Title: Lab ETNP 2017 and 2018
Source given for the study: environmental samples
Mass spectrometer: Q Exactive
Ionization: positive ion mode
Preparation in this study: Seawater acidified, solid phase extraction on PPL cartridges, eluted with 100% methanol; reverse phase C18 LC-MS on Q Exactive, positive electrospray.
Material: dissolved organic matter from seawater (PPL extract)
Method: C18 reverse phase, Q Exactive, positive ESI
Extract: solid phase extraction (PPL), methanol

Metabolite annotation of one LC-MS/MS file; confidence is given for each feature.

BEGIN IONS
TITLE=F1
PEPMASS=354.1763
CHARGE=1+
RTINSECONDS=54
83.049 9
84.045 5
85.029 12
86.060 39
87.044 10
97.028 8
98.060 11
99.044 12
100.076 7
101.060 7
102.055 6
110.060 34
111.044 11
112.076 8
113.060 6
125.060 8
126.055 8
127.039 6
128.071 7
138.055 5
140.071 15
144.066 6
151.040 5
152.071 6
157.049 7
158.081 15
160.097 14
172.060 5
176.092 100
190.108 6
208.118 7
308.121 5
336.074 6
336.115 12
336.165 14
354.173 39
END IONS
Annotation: The ion is C14H28NO9+. Likely class: Organooxygen compounds.
Peak assignments: 354.173: C14H28NO9+ (precursor) | 336.165: C14H26NO8+ (loss of H2O) | 208.118: C8H18NO5+ | 190.108: C8H16NO4+ | 176.092: C7H14NO4+ | 172.060: C7H10NO4+ | 160.097: C7H14NO3+ | 158.081: C7H12NO3+ | 157.049: C7H9O4+ | 152.071: C8H10NO2+ | 151.040: C8H7O3+ | 144.066: C6H10NO3+ | 140.071: C7H10NO2+ | 138.055: C7H8NO2+ | 128.071: C6H10NO2+ | 127.039: C6H7O3+ | 126.055: C6H8NO2+ | 125.060: C7H9O2+ | 113.060: C6H9O2+ | 112.076: C6H10NO+ | 111.044: C6H7O2+ | 110.060: C6H8NO+ | 102.055: C4H8NO2+ | 101.060: C5H9O2+ | 100.076: C5H10NO+ | 99.044: C5H7O2+ | 98.060: C5H8NO+ | 97.028: C5H5O2+ | 87.044: C4H7O2+ | 86.060: C4H8NO+ | 85.029: C4H5O2+ | 84.045: C4H6NO+ | 83.049: C5H7O+

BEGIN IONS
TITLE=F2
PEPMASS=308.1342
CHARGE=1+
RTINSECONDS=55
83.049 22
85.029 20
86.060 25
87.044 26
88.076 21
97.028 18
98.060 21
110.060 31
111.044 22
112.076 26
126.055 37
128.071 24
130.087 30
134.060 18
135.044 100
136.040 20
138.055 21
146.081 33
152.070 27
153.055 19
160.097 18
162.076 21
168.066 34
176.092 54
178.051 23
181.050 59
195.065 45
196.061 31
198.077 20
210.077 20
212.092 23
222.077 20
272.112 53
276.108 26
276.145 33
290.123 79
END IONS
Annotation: Ion C12H22NO8+, likely [M+H]+ of C12H21NO8; structure open. Likely class: Organooxygen compounds.
Peak assignments: 290.123: C12H20NO7+ (loss of H2O) | 276.108: C11H18NO7+ (loss of CH4O) | 222.077: C11H12NO4+ (loss of CH10O4) | 212.092: C10H14NO4+ (loss of C2H8O4) | 210.077: C10H12NO4+ (loss of C2H10O4) | 198.077: C9H12NO4+ | 196.061: C9H10NO4+ | 195.065: C10H11O4+ | 181.050: C9H9O4+ | 178.051: C9H8NO3+ | 176.092: C7H14NO4+ | 168.066: C8H10NO3+ | 162.076: C6H12NO4+ | 160.097: C7H14NO3+ | 153.055: C8H9O3+ | 152.070: C8H10NO2+ | 146.081: C6H12NO3+ | 138.055: C7H8NO2+ | 136.040: C7H6NO2+ | 135.044: C8H7O2+ | 134.060: C8H8NO+ | 130.087: C6H12NO2+ | 128.071: C6H10NO2+ | 126.055: C6H8NO2+ | 112.076: C6H10NO+ | 111.044: C6H7O2+ | 110.060: C6H8NO+ | 98.060: C5H8NO+ | 97.028: C5H5O2+ | 88.076: C4H10NO+ | 87.044: C4H7O2+ | 86.060: C4H8NO+ | 85.029: C4H5O2+ | 83.049: C5H7O+

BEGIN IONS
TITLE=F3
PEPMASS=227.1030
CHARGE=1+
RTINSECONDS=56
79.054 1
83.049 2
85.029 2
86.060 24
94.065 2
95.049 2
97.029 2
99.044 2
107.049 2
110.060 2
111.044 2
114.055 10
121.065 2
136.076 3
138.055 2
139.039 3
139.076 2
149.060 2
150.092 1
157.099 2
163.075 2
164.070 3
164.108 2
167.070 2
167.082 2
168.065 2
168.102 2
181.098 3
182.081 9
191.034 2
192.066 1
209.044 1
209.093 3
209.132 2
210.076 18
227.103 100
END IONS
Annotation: The ion is C10H15N2O4+. Likely class: Carboxylic acids and derivatives.
Peak assignments: 227.103: C10H15N2O4+ (precursor) | 210.076: C10H12NO4+ (loss of NH3) | 192.066: C10H10NO3+ (loss of H2O + NH3) | 182.081: C9H12NO3+ (loss of CH3NO) | 181.098: C9H13N2O2+ (loss of CH2O2) | 168.102: C9H14NO2+ (loss of CHNO2) | 168.065: C8H10NO3+ (loss of C2H5NO) | 167.082: C8H11N2O2+ (loss of C2H4O2) | 167.070: C9H11O3+ (loss of CH4N2O) | 164.070: C9H10NO2+ (loss of CH5NO2) | 150.092: C9H12NO+ (loss of CH3NO3) | 149.060: C9H9O2+ (loss of CH6N2O2) | 139.076: C8H11O2+ (loss of C2H4N2O2) | 139.039: C7H7O3+ (loss of C3H8N2O) | 138.055: C7H8NO2+ (loss of C3H7NO2) | 136.076: C8H10NO+ (loss of C2H5NO3) | 121.065: C8H9O+ | 114.055: C5H8NO2+ | 111.044: C6H7O2+ | 110.060: C6H8NO+ | 107.049: C7H7O+ | 99.044: C5H7O2+ | 97.029: C5H5O2+ | 95.049: C6H7O+ | 94.065: C6H8N+ | 86.060: C4H8NO+ | 85.029: C4H5O2+ | 83.049: C5H7O+ | 79.054: C6H7+

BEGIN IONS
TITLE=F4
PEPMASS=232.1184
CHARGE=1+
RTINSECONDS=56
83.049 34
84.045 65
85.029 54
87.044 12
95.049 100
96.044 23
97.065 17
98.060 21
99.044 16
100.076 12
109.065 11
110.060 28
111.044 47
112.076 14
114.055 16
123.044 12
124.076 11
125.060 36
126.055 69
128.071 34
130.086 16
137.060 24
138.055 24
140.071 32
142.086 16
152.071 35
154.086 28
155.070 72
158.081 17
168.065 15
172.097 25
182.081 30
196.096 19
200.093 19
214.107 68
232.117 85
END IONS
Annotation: The ion is C10H18NO5+.
Peak assignments: 232.117: C10H18NO5+ (precursor) | 214.107: C10H16NO4+ (loss of H2O) | 200.093: C9H14NO4+ (loss of CH4O) | 196.096: C10H14NO3+ (loss of 2 H2O) | 182.081: C9H12NO3+ (loss of CH6O2) | 172.097: C8H14NO3+ (loss of C2H4O2) | 168.065: C8H10NO3+ (loss of C2H8O2) | 158.081: C7H12NO3+ (loss of C3H6O2) | 155.070: C8H11O3+ (loss of C2H7NO2) | 154.086: C8H12NO2+ (loss of C2H6O3) | 152.071: C8H10NO2+ (loss of C2H8O3) | 142.086: C7H12NO2+ (loss of C3H6O3) | 140.071: C7H10NO2+ (loss of C3H8O3) | 138.055: C7H8NO2+ (loss of C3H10O3) | 137.060: C8H9O2+ (loss of C2H9NO3) | 130.086: C6H12NO2+ | 128.071: C6H10NO2+ | 126.055: C6H8NO2+ | 125.060: C7H9O2+ | 124.076: C7H10NO+ | 123.044: C7H7O2+ | 114.055: C5H8NO2+ | 112.076: C6H10NO+ | 111.044: C6H7O2+ | 110.060: C6H8NO+ | 109.065: C7H9O+ | 100.076: C5H10NO+ | 99.044: C5H7O2+ | 98.060: C5H8NO+ | 97.065: C6H9O+ | 96.044: C5H6NO+ | 95.049: C6H7O+ | 87.044: C4H7O2+ | 85.029: C4H5O2+ | 84.045: C4H6NO+ | 83.049: C5H7O+

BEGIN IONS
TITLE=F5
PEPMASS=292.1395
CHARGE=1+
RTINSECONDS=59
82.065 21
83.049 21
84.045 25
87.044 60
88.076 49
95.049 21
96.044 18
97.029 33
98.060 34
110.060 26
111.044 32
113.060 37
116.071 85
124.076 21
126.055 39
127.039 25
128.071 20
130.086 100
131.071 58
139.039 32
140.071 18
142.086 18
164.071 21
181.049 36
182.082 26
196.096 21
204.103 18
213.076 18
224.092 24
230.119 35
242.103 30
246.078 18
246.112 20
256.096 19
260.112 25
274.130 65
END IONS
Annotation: The ion is C12H22NO7+.
Peak assignments: 260.112: C11H18NO6+ (loss of CH4O) | 242.103: C11H16NO5+ (loss of CH6O2) | 224.092: C11H14NO4+ (loss of CH8O3) | 213.076: C10H13O5+ (loss of C2H9NO2) | 182.082: C9H12NO3+ | 181.049: C9H9O4+ | 164.071: C9H10NO2+ | 142.086: C7H12NO2+ | 140.071: C7H10NO2+ | 139.039: C7H7O3+ | 131.071: C6H11O3+ | 130.086: C6H12NO2+ | 128.071: C6H10NO2+ | 127.039: C6H7O3+ | 126.055: C6H8NO2+ | 124.076: C7H10NO+ | 116.071: C5H10NO2+ | 113.060: C6H9O2+ | 111.044: C6H7O2+ | 110.060: C6H8NO+ | 98.060: C5H8NO+ | 97.029: C5H5O2+ | 96.044: C5H6NO+ | 95.049: C6H7O+ | 88.076: C4H10NO+ | 87.044: C4H7O2+ | 84.045: C4H6NO+ | 83.049: C5H7O+ | 82.065: C5H8N+

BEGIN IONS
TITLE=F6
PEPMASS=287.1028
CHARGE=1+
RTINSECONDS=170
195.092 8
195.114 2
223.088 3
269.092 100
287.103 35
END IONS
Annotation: The ion is C15H15N2O4+.
Peak assignments: 287.103: C15H15N2O4+ (precursor) | 269.092: C15H13N2O3+ (loss of H2O) | 195.092: C13H11N2+ (loss of C2H4O4)

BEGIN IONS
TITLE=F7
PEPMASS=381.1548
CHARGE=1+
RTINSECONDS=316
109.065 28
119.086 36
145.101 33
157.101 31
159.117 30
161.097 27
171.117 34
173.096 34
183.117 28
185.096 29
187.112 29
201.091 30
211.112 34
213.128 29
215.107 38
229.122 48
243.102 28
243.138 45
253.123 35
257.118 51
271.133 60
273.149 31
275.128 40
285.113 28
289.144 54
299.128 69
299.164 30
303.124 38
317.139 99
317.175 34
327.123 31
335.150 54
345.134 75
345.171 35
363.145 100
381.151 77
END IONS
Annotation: Unassigned.

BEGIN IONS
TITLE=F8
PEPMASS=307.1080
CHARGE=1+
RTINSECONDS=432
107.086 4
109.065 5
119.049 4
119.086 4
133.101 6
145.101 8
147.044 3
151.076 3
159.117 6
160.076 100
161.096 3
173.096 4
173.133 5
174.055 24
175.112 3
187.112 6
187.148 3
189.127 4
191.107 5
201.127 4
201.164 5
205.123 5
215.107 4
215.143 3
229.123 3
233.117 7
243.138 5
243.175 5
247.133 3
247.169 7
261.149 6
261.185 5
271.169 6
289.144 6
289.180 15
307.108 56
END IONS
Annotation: Ion C18H15N2O3+, likely [M+H]+ of C18H14N2O3; structure open. Likely class: Isoindoles and derivatives.
Peak assignments: 307.108: C18H15N2O3+ (precursor) | 174.055: C10H8NO2+ | 160.076: C10H10NO+ | 119.049: C8H7O+ | 109.065: C7H9O+
Chance of each structure for C18H14N2O3 [M+H]+: 2-[2-(3-oxo-1H-isoindol-2-yl)ethyl]isoindole-1,3-dione, O=C1c2ccccc2CN1CCN1C(=O)c2ccccc2C1=O 0.12 | O=C1c2ccccc2C(=O)N1CCc1c[nH]c2ccc(O)cc12 0.07 | none of these 0.81

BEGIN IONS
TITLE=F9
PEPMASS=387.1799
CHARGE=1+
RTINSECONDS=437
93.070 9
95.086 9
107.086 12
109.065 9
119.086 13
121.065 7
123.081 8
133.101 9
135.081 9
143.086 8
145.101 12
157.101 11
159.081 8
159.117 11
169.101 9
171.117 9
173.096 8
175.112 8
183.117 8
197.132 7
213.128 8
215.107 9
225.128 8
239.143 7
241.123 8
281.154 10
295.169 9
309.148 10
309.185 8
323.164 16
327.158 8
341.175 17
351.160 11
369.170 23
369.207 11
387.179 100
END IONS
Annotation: The ion is C22H27O6+.
Peak assignments: 387.179: C22H27O6+ (precursor) | 369.170: C22H25O5+ (loss of H2O) | 351.160: C22H23O4+ (loss of 2 H2O) | 341.175: C21H25O4+ (loss of CH2O2) | 327.158: C20H23O4+ (loss of C2H4O2) | 323.164: C21H23O3+ (loss of CH2O2 + H2O) | 309.185: C21H25O2+ (loss of CH2O4) | 309.148: C20H21O3+ (loss of C2H6O3) | 295.169: C20H23O2+ (loss of C2H4O4) | 281.154: C19H21O2+ | 241.123: C16H17O2+ | 239.143: C17H19O+ | 225.128: C16H17O+ | 215.107: C14H15O2+ | 213.128: C15H17O+ | 197.132: C15H17+ | 183.117: C14H15+ | 175.112: C12H15O+ | 173.096: C12H13O+ | 171.117: C13H15+ | 169.101: C13H13+ | 159.117: C12H15+ | 159.081: C11H11O+ | 157.101: C12H13+ | 145.101: C11H13+ | 143.086: C11H11+ | 135.081: C9H11O+ | 133.101: C10H13+ | 123.081: C8H11O+ | 121.065: C8H9O+ | 119.086: C9H11+ | 109.065: C7H9O+ | 107.086: C8H11+ | 95.086: C7H11+ | 93.070: C7H9+

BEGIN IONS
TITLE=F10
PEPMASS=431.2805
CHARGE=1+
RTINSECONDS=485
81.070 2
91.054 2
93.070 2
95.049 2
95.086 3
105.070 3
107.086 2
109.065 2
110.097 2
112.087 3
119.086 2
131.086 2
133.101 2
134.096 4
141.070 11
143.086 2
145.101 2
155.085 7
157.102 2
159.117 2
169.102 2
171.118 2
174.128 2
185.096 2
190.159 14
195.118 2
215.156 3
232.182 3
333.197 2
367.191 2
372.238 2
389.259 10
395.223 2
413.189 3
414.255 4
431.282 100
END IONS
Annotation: Ion C27H35N4O+, likely [M+H]+ of C27H34N4O; structure open. Likely class: Naphthalenes.
Peak assignments: 431.282: C27H35N4O+ (precursor) | 414.255: C27H32N3O+ (loss of NH3) | 389.259: C26H33N2O+ (loss of CH2N2) | 333.197: C22H25N2O+ (loss of C5H10N2) | 232.182: C14H22N3+ | 195.118: C15H15+ | 190.159: C13H20N+ | 185.096: C13H13O+ | 174.128: C12H16N+ | 171.118: C13H15+ | 169.102: C13H13+ | 159.117: C12H15+ | 157.102: C12H13+ | 155.085: C12H11+ | 145.101: C11H13+ | 143.086: C11H11+ | 141.070: C11H9+ | 134.096: C9H12N+ | 133.101: C10H13+ | 131.086: C10H11+ | 119.086: C9H11+ | 112.087: C5H10N3+ | 110.097: C7H12N+ | 109.065: C7H9O+ | 107.086: C8H11+ | 105.070: C8H9+ | 95.086: C7H11+ | 95.049: C6H7O+ | 93.070: C7H9+ | 91.054: C7H7+ | 81.070: C6H9+

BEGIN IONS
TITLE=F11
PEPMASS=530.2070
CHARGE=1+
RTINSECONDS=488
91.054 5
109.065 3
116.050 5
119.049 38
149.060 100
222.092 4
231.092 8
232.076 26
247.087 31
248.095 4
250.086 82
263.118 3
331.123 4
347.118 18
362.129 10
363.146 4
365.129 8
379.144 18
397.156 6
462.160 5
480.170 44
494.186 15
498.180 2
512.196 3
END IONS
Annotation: Ion C33H28N3O4+, likely [M+H]+ of C33H27N3O4; structure open.
Peak assignments: 494.186: C33H24N3O2+ (loss of 2 H2O) | 480.170: C32H22N3O2+ (loss of CH6O2) | 462.160: C32H20N3O+ (loss of CH8O3) | 397.156: C25H21N2O3+ | 379.144: C25H19N2O2+ | 365.129: C24H17N2O2+ | 362.129: C24H16N3O+ | 347.118: C24H15N2O+ | 331.123: C24H15N2+ | 250.086: C16H12NO2+ | 247.087: C16H11N2O+ | 232.076: C16H10NO+ | 231.092: C16H11N2+ | 222.092: C15H12NO+ | 149.060: C9H9O2+ | 119.049: C8H7O+ | 116.050: C8H6N+ | 91.054: C7H7+

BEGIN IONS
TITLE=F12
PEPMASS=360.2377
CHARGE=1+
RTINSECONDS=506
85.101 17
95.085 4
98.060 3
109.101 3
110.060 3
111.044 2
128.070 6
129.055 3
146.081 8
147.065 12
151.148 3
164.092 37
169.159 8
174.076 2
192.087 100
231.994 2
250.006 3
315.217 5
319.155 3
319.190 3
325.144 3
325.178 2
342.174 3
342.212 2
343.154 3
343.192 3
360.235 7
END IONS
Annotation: Ion C18H34NO6+, likely [M+H]+ of C18H33NO6; structure open.
Peak assignments: 360.235: C18H34NO6+ (precursor) | 315.217: C17H31O5+ (loss of CH3NO) | 192.087: C7H14NO5+ | 169.159: C11H21O+ | 164.092: C6H14NO4+ | 147.065: C6H11O4+ | 146.081: C6H12NO3+ | 128.070: C6H10NO2+ | 85.101: C6H13+

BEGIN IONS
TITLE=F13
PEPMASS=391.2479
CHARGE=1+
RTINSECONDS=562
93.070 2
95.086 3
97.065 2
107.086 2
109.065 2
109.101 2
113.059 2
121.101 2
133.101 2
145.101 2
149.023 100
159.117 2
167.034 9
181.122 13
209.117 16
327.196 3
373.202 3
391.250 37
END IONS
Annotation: Ion C23H35O5+, likely [M+H]+ of C23H34O5; structure open.
Peak assignments: 391.250: C23H35O5+ (precursor) | 209.117: C12H17O3+ | 181.122: C11H17O2+ | 167.034: C8H7O4+ | 149.023: C8H5O3+

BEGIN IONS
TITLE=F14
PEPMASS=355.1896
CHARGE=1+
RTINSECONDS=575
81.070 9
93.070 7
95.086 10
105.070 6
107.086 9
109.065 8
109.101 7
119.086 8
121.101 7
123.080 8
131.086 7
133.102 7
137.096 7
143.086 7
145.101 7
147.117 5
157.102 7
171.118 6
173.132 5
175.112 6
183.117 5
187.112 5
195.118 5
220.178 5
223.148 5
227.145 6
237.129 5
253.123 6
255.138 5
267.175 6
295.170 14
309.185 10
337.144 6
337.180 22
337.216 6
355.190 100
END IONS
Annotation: Ion formula probably C22H27O4+.
Peak assignments: 355.190: C22H27O4+ (precursor) | 337.180: C22H25O3+ (loss of H2O) | 309.185: C21H25O2+ (loss of CH2O2) | 295.170: C20H23O2+ (loss of C2H4O2) | 267.175: C19H23O+ (loss of C3H4O3) | 255.138: C17H19O2+ | 253.123: C17H17O2+ | 223.148: C17H19+ | 195.118: C15H15+ | 187.112: C13H15O+ | 183.117: C14H15+ | 175.112: C12H15O+ | 173.132: C13H17+ | 171.118: C13H15+ | 157.102: C12H13+ | 147.117: C11H15+ | 145.101: C11H13+ | 143.086: C11H11+ | 137.096: C9H13O+ | 133.102: C10H13+ | 131.086: C10H11+ | 123.080: C8H11O+ | 121.101: C9H13+ | 119.086: C9H11+ | 109.101: C8H13+ | 109.065: C7H9O+ | 107.086: C8H11+ | 105.070: C8H9+ | 95.086: C7H11+ | 93.070: C7H9+ | 81.070: C6H9+

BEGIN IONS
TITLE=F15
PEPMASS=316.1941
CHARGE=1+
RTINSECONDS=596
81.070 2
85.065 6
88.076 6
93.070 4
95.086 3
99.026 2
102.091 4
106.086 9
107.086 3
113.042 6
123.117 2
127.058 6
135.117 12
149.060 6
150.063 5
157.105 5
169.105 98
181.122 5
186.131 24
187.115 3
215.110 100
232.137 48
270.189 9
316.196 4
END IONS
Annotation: Ion C16H30NO3S+, likely [M+H]+ of C16H29NO3S; structure open.
Peak assignments: 316.196: C16H30NO3S+ (precursor) | 270.189: C15H28NOS+ (loss of CH2O2) | 232.137: C11H22NO2S+ (loss of C5H8O) | 215.110: C11H19O2S+ | 186.131: C10H20NS+ | 181.122: C11H17O2+ | 169.105: C10H17S+ | 157.105: C9H17S+ | 149.060: C9H9O2+ | 135.117: C10H15+ | 127.058: C7H11S+ | 113.042: C6H9S+ | 106.086: C4H12NO2+ | 88.076: C4H10NO+ | 85.065: C5H9O+

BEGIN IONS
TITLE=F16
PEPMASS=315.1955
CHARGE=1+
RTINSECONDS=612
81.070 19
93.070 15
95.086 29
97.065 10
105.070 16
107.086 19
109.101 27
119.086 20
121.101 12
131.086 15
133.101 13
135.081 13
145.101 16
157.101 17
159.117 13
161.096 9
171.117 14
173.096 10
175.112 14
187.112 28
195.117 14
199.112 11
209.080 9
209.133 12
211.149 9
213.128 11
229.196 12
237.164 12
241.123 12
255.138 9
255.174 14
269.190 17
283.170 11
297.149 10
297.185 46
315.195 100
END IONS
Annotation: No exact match. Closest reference: 7-hydroxy-10-(hydroxymethyl)-4,8,11,15-tetramethylbicyclo[11.2.0]pentadeca-4,8,14-trien-6-one, CC1=CC(=O)C(O)C(C)=CC(CO)C(C)CC2C=C(C)C2CC1 ([M+H-H2O]+ 301.2162), shifted by +13.9793 (+O -H2). Ion formula C20H27O3+. The scaffold is a hypothesis.
Peak assignments: 315.195: C20H27O3+ (precursor) | 297.185: C20H25O2+ (loss of H2O) | 269.190: C19H25O+ (loss of CH2O2) | 255.138: C17H19O2+ (loss of C3H8O) | 241.123: C16H17O2+ (loss of C4H10O) | 237.164: C18H21+ (loss of C2H6O3) | 213.128: C15H17O+ | 209.133: C16H17+ | 199.112: C14H15O+ | 195.117: C15H15+ | 187.112: C13H15O+ | 175.112: C12H15O+ | 173.096: C12H13O+ | 171.117: C13H15+ | 161.096: C11H13O+ | 159.117: C12H15+ | 157.101: C12H13+ | 145.101: C11H13+ | 135.081: C9H11O+ | 133.101: C10H13+ | 131.086: C10H11+ | 121.101: C9H13+ | 119.086: C9H11+ | 109.101: C8H13+ | 107.086: C8H11+ | 105.070: C8H9+ | 95.086: C7H11+ | 93.070: C7H9+ | 81.070: C6H9+

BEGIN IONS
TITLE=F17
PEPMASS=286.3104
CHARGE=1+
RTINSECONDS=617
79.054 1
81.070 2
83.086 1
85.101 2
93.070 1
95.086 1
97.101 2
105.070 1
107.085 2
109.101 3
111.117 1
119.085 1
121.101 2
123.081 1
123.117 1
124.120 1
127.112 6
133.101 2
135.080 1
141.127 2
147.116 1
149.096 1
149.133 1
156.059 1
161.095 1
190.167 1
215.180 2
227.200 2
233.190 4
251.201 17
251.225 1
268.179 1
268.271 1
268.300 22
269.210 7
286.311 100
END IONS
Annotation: Ion C18H40NO+, likely [M+H]+ of C18H39NO; structure open.
Peak assignments: 286.311: C18H40NO+ (precursor) | 268.300: C18H38N+ (loss of H2O) | 141.127: C9H17O+ | 127.112: C8H15O+ | 123.117: C9H15+ | 111.117: C8H15+ | 109.101: C8H13+ | 97.101: C7H13+ | 95.086: C7H11+ | 85.101: C6H13+ | 83.086: C6H11+ | 81.070: C6H9+

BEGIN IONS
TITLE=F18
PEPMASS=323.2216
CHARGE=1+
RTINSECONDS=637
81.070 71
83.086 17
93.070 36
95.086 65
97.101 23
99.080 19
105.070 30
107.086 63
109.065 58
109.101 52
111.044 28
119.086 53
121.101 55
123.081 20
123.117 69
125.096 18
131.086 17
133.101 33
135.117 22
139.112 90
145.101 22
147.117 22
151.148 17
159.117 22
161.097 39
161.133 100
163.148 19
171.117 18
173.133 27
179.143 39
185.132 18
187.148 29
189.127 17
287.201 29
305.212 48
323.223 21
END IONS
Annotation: Level 3: related to the [M+H]+ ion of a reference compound, CC1=C(CCC(C)CC(=O)O)C2(C)CCCC(C)(C)C2C(=O)C1, with +O -CH2 (+1.9793 Da). Formula C19H30O4, [M+H]+. The formula is firmer than the structure.
Peak assignments: 323.223: C19H31O4+ (precursor) | 305.212: C19H29O3+ (loss of H2O) | 287.201: C19H27O2+ (loss of 2 H2O) | 189.127: C13H17O+ | 187.148: C14H19+ | 179.143: C12H19O+ | 173.133: C13H17+ | 161.133: C12H17+ | 161.097: C11H13O+ | 159.117: C12H15+ | 147.117: C11H15+ | 145.101: C11H13+ | 139.112: C9H15O+ | 135.117: C10H15+ | 133.101: C10H13+ | 131.086: C10H11+ | 125.096: C8H13O+ | 123.117: C9H15+ | 123.081: C8H11O+ | 121.101: C9H13+ | 119.086: C9H11+ | 111.044: C6H7O2+ | 109.101: C8H13+ | 109.065: C7H9O+ | 107.086: C8H11+ | 105.070: C8H9+ | 95.086: C7H11+ | 93.070: C7H9+ | 83.086: C6H11+ | 81.070: C6H9+
